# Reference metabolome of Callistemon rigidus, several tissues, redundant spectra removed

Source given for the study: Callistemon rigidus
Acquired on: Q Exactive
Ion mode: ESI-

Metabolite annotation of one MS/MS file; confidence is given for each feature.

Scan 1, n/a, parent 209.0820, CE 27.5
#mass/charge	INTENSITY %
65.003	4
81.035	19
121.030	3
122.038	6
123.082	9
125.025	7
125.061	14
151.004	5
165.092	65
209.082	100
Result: The ion is C11H13O4-. Confidence 1.00.

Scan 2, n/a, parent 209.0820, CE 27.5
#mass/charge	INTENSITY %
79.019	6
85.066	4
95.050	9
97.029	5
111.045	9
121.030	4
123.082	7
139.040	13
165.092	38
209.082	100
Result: The ion is C11H13O4-. Confidence 1.00.

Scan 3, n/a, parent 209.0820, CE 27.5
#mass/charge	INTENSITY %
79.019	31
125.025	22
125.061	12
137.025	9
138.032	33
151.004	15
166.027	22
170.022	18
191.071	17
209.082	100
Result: The ion is C11H13O4-. Confidence 1.00.

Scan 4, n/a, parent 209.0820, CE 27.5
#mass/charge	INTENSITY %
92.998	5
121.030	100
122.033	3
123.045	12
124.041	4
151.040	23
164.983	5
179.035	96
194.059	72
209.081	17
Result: The ion is C11H13O4-. Confidence 1.00.

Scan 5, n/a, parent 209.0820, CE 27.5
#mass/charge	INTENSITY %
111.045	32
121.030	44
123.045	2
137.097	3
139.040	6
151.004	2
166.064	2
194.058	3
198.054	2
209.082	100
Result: The ion is C11H13O4-. Confidence 1.00.

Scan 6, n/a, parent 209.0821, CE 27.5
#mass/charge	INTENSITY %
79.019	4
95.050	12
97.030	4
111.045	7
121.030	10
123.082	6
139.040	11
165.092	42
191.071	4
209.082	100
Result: The ion is C11H13O4-. Likely class: Organooxygen compounds. Confidence 1.00.

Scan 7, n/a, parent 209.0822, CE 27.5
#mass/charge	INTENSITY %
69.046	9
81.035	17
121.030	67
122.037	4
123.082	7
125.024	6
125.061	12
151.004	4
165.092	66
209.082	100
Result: The ion is C11H13O4-. Likely class: Organooxygen compounds. Confidence 1.00.

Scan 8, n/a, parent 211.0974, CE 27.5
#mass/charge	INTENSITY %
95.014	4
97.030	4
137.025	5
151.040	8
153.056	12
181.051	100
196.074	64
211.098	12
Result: The ion is C11H15O4-. Confidence 1.00.

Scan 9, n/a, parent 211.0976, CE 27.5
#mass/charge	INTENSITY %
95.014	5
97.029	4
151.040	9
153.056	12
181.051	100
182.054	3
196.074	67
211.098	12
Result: The ion is C11H15O4-. Likely class: Phenols. Confidence 1.00.

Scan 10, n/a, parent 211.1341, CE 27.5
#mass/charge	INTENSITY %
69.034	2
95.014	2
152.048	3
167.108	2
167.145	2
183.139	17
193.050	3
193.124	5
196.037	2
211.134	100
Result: The ion is C12H19O3-. Confidence 1.00.

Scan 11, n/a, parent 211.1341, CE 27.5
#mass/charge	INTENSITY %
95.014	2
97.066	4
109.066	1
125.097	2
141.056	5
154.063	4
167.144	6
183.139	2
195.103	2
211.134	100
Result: The ion is C12H19O3-. Confidence 1.00.

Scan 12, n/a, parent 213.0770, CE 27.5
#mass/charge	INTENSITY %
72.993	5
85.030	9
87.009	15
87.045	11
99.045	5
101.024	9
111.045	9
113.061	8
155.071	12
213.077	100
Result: The ion is C10H13O5-. Confidence 1.00.
